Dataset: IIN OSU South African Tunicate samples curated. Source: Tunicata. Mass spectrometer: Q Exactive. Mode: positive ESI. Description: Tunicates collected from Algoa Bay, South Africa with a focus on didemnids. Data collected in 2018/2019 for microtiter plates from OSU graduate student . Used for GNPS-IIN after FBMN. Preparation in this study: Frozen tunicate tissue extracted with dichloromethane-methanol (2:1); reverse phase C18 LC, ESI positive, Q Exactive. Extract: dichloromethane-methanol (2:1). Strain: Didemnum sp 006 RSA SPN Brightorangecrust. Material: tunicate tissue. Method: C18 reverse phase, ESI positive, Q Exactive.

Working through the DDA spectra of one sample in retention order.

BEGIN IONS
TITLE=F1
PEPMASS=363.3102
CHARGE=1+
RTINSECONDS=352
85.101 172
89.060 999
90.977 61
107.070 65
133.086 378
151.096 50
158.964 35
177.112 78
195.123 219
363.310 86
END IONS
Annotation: The ion is C20H43O5+. Class: Organooxygen compounds. (p = 1.00).
Peaks: 85.101 C6H13+ | 107.070 C4H11O3+ | 151.096 C6H15O4+ | 195.123 C8H19O5+ | 363.310 precursor

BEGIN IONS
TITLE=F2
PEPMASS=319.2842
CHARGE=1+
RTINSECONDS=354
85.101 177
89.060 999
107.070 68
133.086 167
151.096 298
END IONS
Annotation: [M+H]+ of Triethylene Glycol Monododecyl Ether (C18H38O4); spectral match. CCCCCCCCCCCCOCCOCCOCCO Branching and double-bond position are not determined by this spectrum.
Peaks: 85.101 C6H13+ | 107.070 C4H11O3+ | 151.096 C6H15O4+

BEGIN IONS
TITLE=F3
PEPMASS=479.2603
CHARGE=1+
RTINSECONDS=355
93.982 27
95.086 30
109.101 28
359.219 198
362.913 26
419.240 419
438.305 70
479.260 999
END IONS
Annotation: Likely formula C24H40O8 ([M+Na]+, ion C24H40NaO8+). Class: Prenol lipids. (p = 1.00).
Peaks: 95.086 C7H11+ | 109.101 C8H13+ | 359.219 C20H32NaO4+ | 419.240 C22H36NaO6+ loss of C2H4O2 | 479.260 precursor

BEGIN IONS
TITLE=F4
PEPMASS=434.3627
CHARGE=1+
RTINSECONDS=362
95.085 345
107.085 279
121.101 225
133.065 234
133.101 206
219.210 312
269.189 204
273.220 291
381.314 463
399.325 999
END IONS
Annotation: The ion is C27H48NO3+. (p = 1.00).
Peaks: 95.085 C7H11+ | 107.085 C8H11+ | 121.101 C9H13+ | 133.065 C9H9O+ | 133.101 C10H13+ | 219.210 C16H27+ | 273.220 C19H29O+ | 381.314 C27H41O+ loss of 2 H2O + NH3 | 399.325 C27H43O2+ loss of H2O + NH3

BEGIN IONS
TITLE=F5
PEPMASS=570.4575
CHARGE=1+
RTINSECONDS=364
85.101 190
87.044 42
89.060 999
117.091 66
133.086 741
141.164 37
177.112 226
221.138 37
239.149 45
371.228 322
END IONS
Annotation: Likely formula C29H60O9 ([M+NH4]+, ion C29H64NO9+). Class: Organooxygen compounds. (p = 0.94).
Peaks: 85.101 C6H13+ | 87.044 C4H7O2+ | 89.060 C4H9O2+ | 117.091 C6H13O2+ | 133.086 C6H13O3+ | 177.112 C8H17O4+ | 239.149 C10H23O6+ | 371.228 C16H35O9+
Ranked candidates for C29H60O9 [M+NH4]+: CCCCCCCCCCCC(C)OCCOCCOCCOCCOCCOCCOCCOCCO (0.26) | CCCCCCCCCCCCCOCCOCCOCCOCCOCCOCCOCCOCCO (0.14) | CCCCCCCCCCC(CC)OCCOCCOCCOCCOCCOCCOCCOCCO (in silico) (0.04) | CCCCCCC(CCCCCC)OCCOCCOCCOCCOCCOCCOCCOCCO (in silico) (0.03) | something else (0.53)

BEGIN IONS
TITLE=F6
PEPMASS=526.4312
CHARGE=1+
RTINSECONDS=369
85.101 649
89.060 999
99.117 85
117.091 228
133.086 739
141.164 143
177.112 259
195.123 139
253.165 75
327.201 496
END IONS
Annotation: Likely formula C27H56O8 ([M+NH4]+, ion C27H60NO8+). Class: Organooxygen compounds. (p = 0.94).
Peaks: 85.101 C6H13+ | 99.117 C7H15+ | 117.091 C6H13O2+ | 141.164 C10H21+ | 195.123 C8H19O5+ | 253.165 C11H25O6+ | 327.201 C14H31O8+
Ranked candidates for C27H56O8 [M+NH4]+: CCCCCCCCCCCCCOCCOCCOCCOCCOCCOCCOCCO (0.19) | CCCCCCCCCCCC(C)OCCOCCOCCOCCOCCOCCOCCO (in silico) (0.10) | something else (0.71)

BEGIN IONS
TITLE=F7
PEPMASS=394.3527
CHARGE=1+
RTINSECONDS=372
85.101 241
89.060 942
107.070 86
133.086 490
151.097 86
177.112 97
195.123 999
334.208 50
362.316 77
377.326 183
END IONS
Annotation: Likely formula C21H44O5 ([M+NH4]+, ion C21H48NO5+). Class: Organooxygen compounds. (p = 0.96).
Peaks: 85.101 C6H13+ | 107.070 C4H11O3+ | 151.097 C6H15O4+ | 195.123 C8H19O5+ | 377.326 C21H45O5+ loss of NH3
Ranked candidates for C21H44O5 [M+NH4]+: 2-[2-[2-(2-tridecoxyethoxy)ethoxy]ethoxy]ethanol, CCCCCCCCCCCCCOCCOCCOCCOCCO (0.13) | 2-[2-[2-(2-tridecan-7-yloxyethoxy)ethoxy]ethoxy]ethanol, CCCCCCC(CCCCCC)OCCOCCOCCOCCO (0.06) | CCCCCCCCCCCC(C)OCCOCCOCCOCCO (in silico) (0.04) | something else (0.77)

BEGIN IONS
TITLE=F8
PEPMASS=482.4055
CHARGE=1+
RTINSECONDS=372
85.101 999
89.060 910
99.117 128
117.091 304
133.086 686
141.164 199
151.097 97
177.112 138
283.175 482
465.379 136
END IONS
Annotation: Likely formula C25H52O7 ([M+NH4]+, ion C25H56NO7+). Class: Organooxygen compounds. (p = 0.94).
Peaks: 85.101 C6H13+ | 99.117 C7H15+ | 117.091 C6H13O2+ | 141.164 C10H21+ | 151.097 C6H15O4+ | 283.175 C12H27O7+ | 465.379 C25H53O7+ loss of NH3
Ranked candidates for C25H52O7 [M+NH4]+: CCCCCCCCCCCCCOCCOCCOCCOCCOCCOCCO (0.30) | CC(C)CCCCCCCCCCOCCOCCOCCOCCOCCOCCO (0.09) | something else (0.61)

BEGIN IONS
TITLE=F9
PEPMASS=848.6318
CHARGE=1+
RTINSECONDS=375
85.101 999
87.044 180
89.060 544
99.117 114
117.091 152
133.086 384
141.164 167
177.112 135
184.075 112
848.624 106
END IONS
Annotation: Likely formula C42H86O15 ([M+NH4]+, ion C42H90NO15+). Class: Organooxygen compounds. (p = 0.92).
Peaks: 85.101 C6H13+ | 87.044 C4H7O2+ | 89.060 C4H9O2+ | 99.117 C7H15+ | 117.091 C6H13O2+ | 133.086 C6H13O3+ | 141.164 C10H21+ | 177.112 C8H17O4+ | 848.624 precursor
Ranked candidates for C42H86O15 [M+NH4]+: CCCCCCCCCCOCC(C)OCC(C)OCC(C)OCC(C)OCCOCCOCCOCCOCCOCCOCCOCCOCCOCCO (in silico) (0.22) | something else (0.78)

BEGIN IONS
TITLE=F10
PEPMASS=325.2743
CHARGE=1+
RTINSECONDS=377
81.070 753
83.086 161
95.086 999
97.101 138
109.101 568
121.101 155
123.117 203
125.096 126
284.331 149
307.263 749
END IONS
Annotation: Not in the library, but it fragments like FA 20:2 offset by +15.9949 = +O. So [M+H]+ of C20H36O3. Treat the relationship as a lead only.
Peaks: 81.070 C6H9+ | 83.086 C6H11+ | 95.086 C7H11+ | 97.101 C7H13+ | 109.101 C8H13+ | 121.101 C9H13+ | 123.117 C9H15+ | 125.096 C8H13O+ | 307.263 C20H35O2+ loss of H2O

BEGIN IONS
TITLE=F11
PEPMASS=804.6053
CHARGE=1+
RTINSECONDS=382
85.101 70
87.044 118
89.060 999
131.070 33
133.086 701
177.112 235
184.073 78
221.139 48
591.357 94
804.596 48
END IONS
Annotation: Likely formula C40H82O14 ([M+NH4]+, ion C40H86NO14+). Class: Organooxygen compounds. (p = 0.92).
Peaks: 85.101 C6H13+ | 87.044 C4H7O2+ | 89.060 C4H9O2+ | 133.086 C6H13O3+ | 177.112 C8H17O4+ | 221.139 C10H21O5+ | 591.357 C26H55O14+ | 804.596 precursor
Ranked candidates for C40H82O14 [M+NH4]+: CCCCCCCCCCCCCCOCCOCCOCCOCCOCCOCCOCCOCCOCCOCCOCCOCCOCCO (0.49) | something else (0.51)

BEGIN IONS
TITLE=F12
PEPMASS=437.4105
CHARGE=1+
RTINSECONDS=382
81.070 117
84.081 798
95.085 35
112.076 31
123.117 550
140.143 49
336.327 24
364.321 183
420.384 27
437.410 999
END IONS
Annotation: Likely formula C27H52N2O2 ([M+H]+, ion C27H53N2O2+). (p = 0.87).
Peaks: 81.070 C6H9+ | 84.081 C5H10N+ | 95.085 C7H11+ | 123.117 C9H15+ | 140.143 C9H18N+ | 364.321 C23H42NO2+ loss of C4H11N | 437.410 precursor
Ranked candidates for C27H52N2O2 [M+H]+: CCCCCCCCCCCCCCCCC(=O)C(=O)NC1CC(C)(C)NC(C)(C)C1 (in silico) (0.13) | CCCCCCC(O)CC=CCCCCCCCC(=O)NC1CC(C)(C)NC(C)(C)C1 (in silico) (0.07) | something else (0.80)

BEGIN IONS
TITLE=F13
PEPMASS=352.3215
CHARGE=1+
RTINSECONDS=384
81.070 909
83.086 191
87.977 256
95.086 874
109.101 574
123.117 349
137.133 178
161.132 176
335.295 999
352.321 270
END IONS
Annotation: The ion is C22H42NO2+. (p = 1.00).
Peaks: 81.070 C6H9+ | 83.086 C6H11+ | 95.086 C7H11+ | 109.101 C8H13+ | 123.117 C9H15+ | 137.133 C10H17+ | 161.132 C12H17+ | 335.295 C22H39O2+ loss of NH3 | 352.321 precursor

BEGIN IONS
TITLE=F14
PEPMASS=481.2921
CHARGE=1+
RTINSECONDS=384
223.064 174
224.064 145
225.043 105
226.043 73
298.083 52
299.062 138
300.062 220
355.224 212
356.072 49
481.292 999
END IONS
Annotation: Not annotated.

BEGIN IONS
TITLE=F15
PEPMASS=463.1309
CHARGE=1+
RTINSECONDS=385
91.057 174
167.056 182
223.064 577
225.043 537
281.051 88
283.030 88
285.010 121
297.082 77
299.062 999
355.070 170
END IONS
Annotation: The ion is C23H22F3N2O3S+. (p = 0.92).
Peaks: 91.057 C4H11S+ | 299.062 C16H9F2N2O2+

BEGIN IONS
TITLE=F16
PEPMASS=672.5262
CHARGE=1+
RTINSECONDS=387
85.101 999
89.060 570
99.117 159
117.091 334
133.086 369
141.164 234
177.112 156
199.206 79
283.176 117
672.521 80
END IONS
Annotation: Likely formula C34H70O11 ([M+NH4]+, ion C34H74NO11+). Class: Organooxygen compounds. (p = 0.91).
Peaks: 85.101 C6H13+ | 89.060 C4H9O2+ | 99.117 C7H15+ | 117.091 C6H13O2+ | 133.086 C6H13O3+ | 141.164 C10H21+ | 177.112 C8H17O4+ | 199.206 C13H27O+ | 283.176 C12H27O7+ | 672.521 precursor

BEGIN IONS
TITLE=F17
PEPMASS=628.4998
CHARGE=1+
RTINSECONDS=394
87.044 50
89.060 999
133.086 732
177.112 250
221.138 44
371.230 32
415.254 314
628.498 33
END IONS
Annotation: Likely formula C32H66O10 ([M+NH4]+, ion C32H70NO10+). Class: Organooxygen compounds. (p = 0.93).
Peaks: 87.044 C4H7O2+ | 89.060 C4H9O2+ | 133.086 C6H13O3+ | 177.112 C8H17O4+ | 221.138 C10H21O5+ | 415.254 C18H39O10+ | 628.498 precursor
Ranked candidates for C32H66O10 [M+NH4]+: CCCCCCCCCCCCCCOCCOCCOCCOCCOCCOCCOCCOCCOCCO (0.50) | something else (0.50)

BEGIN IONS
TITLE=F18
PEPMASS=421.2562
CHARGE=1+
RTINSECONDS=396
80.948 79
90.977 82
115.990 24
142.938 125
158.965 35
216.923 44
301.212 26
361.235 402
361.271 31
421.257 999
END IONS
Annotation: Likely formula C22H38O6 ([M+Na]+, ion C22H38NaO6+). (p = 0.97).
Peaks: 361.235 C20H34NaO4+ loss of C2H4O2 | 421.257 precursor
Ranked candidates for C22H38O6 [M+Na]+: CC(=O)OC1CCC(CCCCCCC2CCC(OC(C)=O)C(O)C2)CC1O (0.11) | CCCCCCCCCCCCC(OC(C)=O)C1(O)C(O)C=CC1OC(C)=O (0.06) | something else (0.83)

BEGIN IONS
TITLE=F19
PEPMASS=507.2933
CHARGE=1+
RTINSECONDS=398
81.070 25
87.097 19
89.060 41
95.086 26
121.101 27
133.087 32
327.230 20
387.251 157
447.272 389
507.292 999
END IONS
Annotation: Likely formula C26H44O8 ([M+Na]+, ion C26H44NaO8+). Class: Prenol lipids. (p = 0.99).
Peaks: 81.070 C6H9+ | 89.060 C4H9O2+ | 95.086 C7H11+ | 121.101 C9H13+ | 133.087 C6H13O3+ | 327.230 C20H32NaO2+ | 447.272 C24H40NaO6+ loss of C2H4O2 | 507.292 precursor

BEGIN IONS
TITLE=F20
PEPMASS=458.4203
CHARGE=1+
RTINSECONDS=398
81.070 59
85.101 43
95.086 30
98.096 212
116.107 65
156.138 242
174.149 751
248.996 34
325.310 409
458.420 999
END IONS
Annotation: Likely formula C27H55NO4 ([M+H]+, ion C27H56NO4+). Class: Fatty Acyls. (p = 0.93).
Peaks: 81.070 C6H9+ | 85.101 C6H13+ | 95.086 C7H11+ | 98.096 C6H12N+ | 116.107 C6H14NO+ | 156.138 C9H18NO+ | 174.149 C9H20NO2+ | 325.310 C21H41O2+ | 458.420 precursor
Ranked candidates for C27H55NO4 [M+H]+: CCCCCCCCCCCCCCCCCC(=O)OC(C)CN(CC(C)O)CC(C)O (in silico) (0.10) | something else (0.90)

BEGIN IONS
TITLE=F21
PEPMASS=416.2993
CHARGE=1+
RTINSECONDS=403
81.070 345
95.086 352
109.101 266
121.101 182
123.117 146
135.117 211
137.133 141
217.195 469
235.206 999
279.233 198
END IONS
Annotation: Likely formula C22H38O6 ([M+NH4]+, ion C22H42NO6+). (p = 0.98).
Peaks: 81.070 C6H9+ | 95.086 C7H11+ | 109.101 C8H13+ | 121.101 C9H13+ | 123.117 C9H15+ | 135.117 C10H15+ | 137.133 C10H17+ | 217.195 C16H25+ | 235.206 C16H27O+ | 279.233 C18H31O2+

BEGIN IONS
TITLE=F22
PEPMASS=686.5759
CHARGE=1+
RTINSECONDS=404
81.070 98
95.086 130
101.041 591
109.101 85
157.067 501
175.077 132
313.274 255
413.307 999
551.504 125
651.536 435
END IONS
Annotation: Level 3: DG 16:0_24:6 | C43H72O5 | [M+NH4]+.
Peaks: 81.070 C6H9+ | 95.086 C7H11+ | 109.101 C8H13+ | 313.274 C19H37O3+ | 413.307 C27H41O3+ | 551.504 C35H67O4+ | 651.536 C43H71O4+ loss of H2O + NH3

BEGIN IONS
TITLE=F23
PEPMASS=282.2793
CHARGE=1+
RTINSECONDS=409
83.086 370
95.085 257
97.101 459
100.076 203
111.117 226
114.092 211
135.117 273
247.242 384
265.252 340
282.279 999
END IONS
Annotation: C18H35NO, seen as [M+H]+: FA 18:1 amide. Double-bond position and branching are not determined. Compound class: fatty acid amide.
Peaks: 83.086 C6H11+ | 95.085 C7H11+ | 97.101 C7H13+ | 100.076 C5H10NO+ | 111.117 C8H15+ | 114.092 C6H12NO+ | 135.117 C10H15+ | 247.242 C18H31+ loss of H2O + NH3 | 265.252 C18H33O+ loss of NH3 | 282.279 precursor

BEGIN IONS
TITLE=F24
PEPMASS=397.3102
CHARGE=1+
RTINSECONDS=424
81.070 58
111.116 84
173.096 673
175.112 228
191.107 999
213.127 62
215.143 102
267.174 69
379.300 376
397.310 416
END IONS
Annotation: Likely formula C27H40O2 ([M+H]+, ion C27H41O2+). Class: Steroids and steroid derivatives. (p = 0.86).
Peaks: 81.070 C6H9+ | 111.116 C8H15+ | 173.096 C12H13O+ | 175.112 C12H15O+ | 191.107 C12H15O2+ | 213.127 C15H17O+ | 215.143 C15H19O+ | 267.174 C19H23O+ | 379.300 C27H39O+ loss of H2O | 397.310 precursor
Ranked candidates for C27H40O2 [M+H]+: CC(C)=CCCC(C)C1CCC2C3=C(CCC21C)C1(C)CCC(O)CC1=CC3=O (in silico) (0.13) | something else (0.87)

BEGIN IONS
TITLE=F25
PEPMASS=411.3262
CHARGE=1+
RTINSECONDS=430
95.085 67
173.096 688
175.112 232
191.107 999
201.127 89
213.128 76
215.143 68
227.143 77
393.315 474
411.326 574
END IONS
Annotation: The ion is C28H43O2+. Class: Steroids and steroid derivatives. (p = 1.00).
Peaks: 95.085 C7H11+ | 173.096 C12H13O+ | 175.112 C12H15O+ | 191.107 C12H15O2+ | 201.127 C14H17O+ | 213.128 C15H17O+ | 215.143 C15H19O+ | 227.143 C16H19O+ | 393.315 C28H41O+ loss of H2O | 411.326 precursor

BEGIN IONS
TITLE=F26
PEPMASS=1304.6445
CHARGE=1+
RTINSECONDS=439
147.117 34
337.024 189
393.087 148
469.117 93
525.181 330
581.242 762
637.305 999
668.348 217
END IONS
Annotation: No annotation.

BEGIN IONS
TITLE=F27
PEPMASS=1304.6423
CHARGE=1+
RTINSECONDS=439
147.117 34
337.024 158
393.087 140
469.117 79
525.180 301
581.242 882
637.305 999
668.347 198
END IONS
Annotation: No annotation.

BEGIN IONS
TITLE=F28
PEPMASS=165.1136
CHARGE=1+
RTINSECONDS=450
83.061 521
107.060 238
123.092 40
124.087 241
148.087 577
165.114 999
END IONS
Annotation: The ion is C8H13N4+. (p = 1.00).
Peaks: 83.061 C4H7N2+ loss of C4H6N2 | 107.060 C6H7N2+ loss of C2H6N2 | 123.092 C7H11N2+ loss of CH2N2 | 124.087 C6H10N3+ loss of C2H3N | 148.087 C8H10N3+ loss of NH3 | 165.114 precursor

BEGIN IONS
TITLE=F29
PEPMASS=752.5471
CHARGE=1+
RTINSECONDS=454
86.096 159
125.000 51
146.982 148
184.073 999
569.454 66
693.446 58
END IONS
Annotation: No confident match or formula.

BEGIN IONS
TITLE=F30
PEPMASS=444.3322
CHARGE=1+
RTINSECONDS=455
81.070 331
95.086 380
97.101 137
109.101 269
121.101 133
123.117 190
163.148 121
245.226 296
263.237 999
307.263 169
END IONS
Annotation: Likely formula C24H42O6 ([M+NH4]+, ion C24H46NO6+). Class: Fatty Acyls. (p = 0.98).
Peaks: 81.070 C6H9+ | 95.086 C7H11+ | 97.101 C7H13+ | 109.101 C8H13+ | 121.101 C9H13+ | 123.117 C9H15+ | 163.148 C12H19+ | 263.237 C18H31O+ | 307.263 C20H35O2+

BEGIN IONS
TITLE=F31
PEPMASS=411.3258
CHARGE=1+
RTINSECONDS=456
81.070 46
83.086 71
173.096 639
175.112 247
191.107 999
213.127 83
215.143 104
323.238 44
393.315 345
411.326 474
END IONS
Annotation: The ion is C28H43O2+. Class: Steroids and steroid derivatives. (p = 1.00).
Peaks: 81.070 C6H9+ | 83.086 C6H11+ | 173.096 C12H13O+ | 175.112 C12H15O+ | 191.107 C12H15O2+ | 213.127 C15H17O+ | 215.143 C15H19O+ | 323.238 C23H31O+ loss of C5H12O | 393.315 C28H41O+ loss of H2O | 411.326 precursor

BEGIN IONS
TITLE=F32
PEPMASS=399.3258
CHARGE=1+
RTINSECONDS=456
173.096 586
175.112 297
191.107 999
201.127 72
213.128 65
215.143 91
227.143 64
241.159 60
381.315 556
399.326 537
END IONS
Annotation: Likely formula C27H42O2 ([M+H]+, ion C27H43O2+). Class: Steroids and steroid derivatives. (p = 0.91).
Peaks: 173.096 C12H13O+ | 175.112 C12H15O+ | 191.107 C12H15O2+ | 201.127 C14H17O+ | 213.128 C15H17O+ | 215.143 C15H19O+ | 227.143 C16H19O+ | 241.159 C17H21O+ | 381.315 C27H41O+ loss of H2O | 399.326 precursor
Ranked candidates for C27H42O2 [M+H]+: CC(C)CCCC(C)C1CCC2C3=C(CCC21C)C1(C)CCC(O)CC1=CC3=O (0.44) | CC1=C(C=CC2=CCCC3(C)C2CCC3C(C)CCCC(C)C)CC(O)CC1=O (0.06) | something else (0.50)

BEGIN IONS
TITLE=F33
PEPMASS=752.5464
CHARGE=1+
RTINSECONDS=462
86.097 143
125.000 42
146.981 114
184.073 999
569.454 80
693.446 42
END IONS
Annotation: Unassigned.

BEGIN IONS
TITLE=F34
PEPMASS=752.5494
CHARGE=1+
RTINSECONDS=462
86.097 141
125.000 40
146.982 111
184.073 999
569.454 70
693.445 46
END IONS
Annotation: Unknown.

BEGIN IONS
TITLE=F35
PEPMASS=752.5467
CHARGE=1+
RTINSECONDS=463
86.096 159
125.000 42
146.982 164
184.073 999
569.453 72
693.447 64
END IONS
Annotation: No annotation.

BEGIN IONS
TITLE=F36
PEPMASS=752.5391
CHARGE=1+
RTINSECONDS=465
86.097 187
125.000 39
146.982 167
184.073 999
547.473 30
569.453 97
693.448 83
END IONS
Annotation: Unassigned.

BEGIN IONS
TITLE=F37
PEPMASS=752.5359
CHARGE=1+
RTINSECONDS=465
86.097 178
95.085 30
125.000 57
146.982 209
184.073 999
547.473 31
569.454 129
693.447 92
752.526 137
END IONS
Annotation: Unknown.

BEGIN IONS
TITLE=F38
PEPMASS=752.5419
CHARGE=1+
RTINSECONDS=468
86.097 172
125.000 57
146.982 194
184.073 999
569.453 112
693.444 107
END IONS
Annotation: Unknown.
